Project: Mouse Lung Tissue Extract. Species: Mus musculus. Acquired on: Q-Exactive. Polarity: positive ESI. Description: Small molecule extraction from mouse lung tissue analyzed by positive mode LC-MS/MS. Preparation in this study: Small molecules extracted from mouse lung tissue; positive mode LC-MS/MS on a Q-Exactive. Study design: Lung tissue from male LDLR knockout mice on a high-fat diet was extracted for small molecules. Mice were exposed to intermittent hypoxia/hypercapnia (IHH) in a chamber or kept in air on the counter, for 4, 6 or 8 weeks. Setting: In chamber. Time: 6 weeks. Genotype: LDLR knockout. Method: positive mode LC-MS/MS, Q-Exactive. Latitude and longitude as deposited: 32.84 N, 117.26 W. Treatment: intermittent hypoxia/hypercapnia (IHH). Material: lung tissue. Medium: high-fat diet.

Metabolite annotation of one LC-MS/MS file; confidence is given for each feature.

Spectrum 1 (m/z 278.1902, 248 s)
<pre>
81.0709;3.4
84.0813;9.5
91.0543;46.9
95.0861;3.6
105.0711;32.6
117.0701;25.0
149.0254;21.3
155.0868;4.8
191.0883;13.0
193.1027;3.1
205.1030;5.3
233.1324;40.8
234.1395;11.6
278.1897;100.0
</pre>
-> Composition C20H24N+; not identified further. Likely class: Dibenzocycloheptenes. Estimated probability 1.00.
Fragment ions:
  81.0709 = C6H9+
  84.0813 = C5H10N+
  91.0543 = C7H7+
  95.0861 = C7H11+
  117.0701 = C9H9+
  155.0868 = C12H11+
  193.1027 = C15H13+
  233.1324 = C18H17+
  234.1395 = C18H18+•
  278.1897 = C20H24N+ (precursor)

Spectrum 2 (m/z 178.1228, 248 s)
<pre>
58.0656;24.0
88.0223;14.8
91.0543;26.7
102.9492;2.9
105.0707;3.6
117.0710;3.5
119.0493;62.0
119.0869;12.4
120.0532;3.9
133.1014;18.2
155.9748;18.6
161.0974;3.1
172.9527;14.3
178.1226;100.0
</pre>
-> Composition C11H16NO+; not identified further. Estimated probability 1.00.
Fragment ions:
  58.0656 = C3H8N+
  91.0543 = C7H7+
  105.0707 = C8H9+
  117.0710 = C9H9+
  119.0493 = C8H7O+
  133.1014 = C10H13+
  161.0974 = C11H13O+
  178.1226 = C11H16NO+ (precursor)
Candidates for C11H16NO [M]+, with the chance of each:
  0.23 trimethyl(phenacyl)azanium, C[N+](C)(C)CC(=O)c1ccccc1
  0.18 (3-formylphenyl)methyl-trimethylazanium, C[N+](C)(C)Cc1cccc(C=O)c1
  0.17 (2-formylphenyl)methyl-trimethylazanium, C[N+](C)(C)Cc1ccccc1C=O
  0.04 (4-formylphenyl)methyl-trimethylazanium, C[N+](C)(C)Cc1ccc(C=O)cc1
  0.38 other

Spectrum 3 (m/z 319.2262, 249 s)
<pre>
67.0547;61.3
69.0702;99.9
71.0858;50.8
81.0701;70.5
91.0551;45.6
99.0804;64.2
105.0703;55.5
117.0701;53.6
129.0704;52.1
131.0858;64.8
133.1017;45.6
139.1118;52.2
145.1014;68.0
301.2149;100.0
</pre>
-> Composition C20H31O3+; not identified further. Estimated probability 1.00.
Fragment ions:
  67.0547 = C5H7+
  69.0702 = C5H9+
  71.0858 = C5H11+
  81.0701 = C6H9+
  91.0551 = C7H7+
  99.0804 = C6H11O+
  105.0703 = C8H9+
  117.0701 = C9H9+
  129.0704 = C10H9+
  131.0858 = C10H11+
  133.1017 = C10H13+
  139.1118 = C9H15O+
  145.1014 = C11H13+
  301.2149 = C20H29O2+

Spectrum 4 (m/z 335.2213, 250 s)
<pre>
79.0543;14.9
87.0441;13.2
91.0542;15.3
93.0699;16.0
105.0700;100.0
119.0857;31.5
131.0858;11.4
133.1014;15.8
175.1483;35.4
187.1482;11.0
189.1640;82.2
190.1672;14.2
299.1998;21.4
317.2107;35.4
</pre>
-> Composition C20H31O4+; not identified further. Estimated probability 1.00.
Fragment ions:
  79.0543 = C6H7+
  87.0441 = C4H7O2+
  91.0542 = C7H7+
  93.0699 = C7H9+
  105.0700 = C8H9+
  119.0857 = C9H11+
  131.0858 = C10H11+
  133.1014 = C10H13+
  175.1483 = C13H19+
  187.1482 = C14H19+
  189.1640 = C14H21+
  299.1998 = C20H27O2+
  317.2107 = C20H29O3+
Candidates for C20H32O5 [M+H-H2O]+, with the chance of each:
  0.28 PGI2, CCCCCC(O)C=CC1C(O)CC2OC(=CCCCC(=O)O)CC21
  0.06 CCCCCC(O)C=CC1C(O)CC2OC(=CCCC(=O)O)CCC21
  0.66 other

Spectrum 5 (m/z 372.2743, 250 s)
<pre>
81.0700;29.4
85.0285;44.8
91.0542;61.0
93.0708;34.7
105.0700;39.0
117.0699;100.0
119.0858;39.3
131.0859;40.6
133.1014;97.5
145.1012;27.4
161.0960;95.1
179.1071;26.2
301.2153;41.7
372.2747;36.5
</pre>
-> [M+H]+ of CAR 13:1;O, C20H37NO5 (rule-based lipid annotation).
Fragment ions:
  81.0700 = C6H9+
  85.0285 = C4H5O2+
  91.0542 = C7H7+
  93.0708 = C7H9+
  105.0700 = C8H9+
  117.0699 = C9H9+
  119.0858 = C9H11+
  131.0859 = C10H11+
  133.1014 = C10H13+
  145.1012 = C11H13+
  161.0960 = C11H13O+
  179.1071 = C11H15O2+
  301.2153 = C20H29O2+
  372.2747 = C20H38NO5+ (precursor)
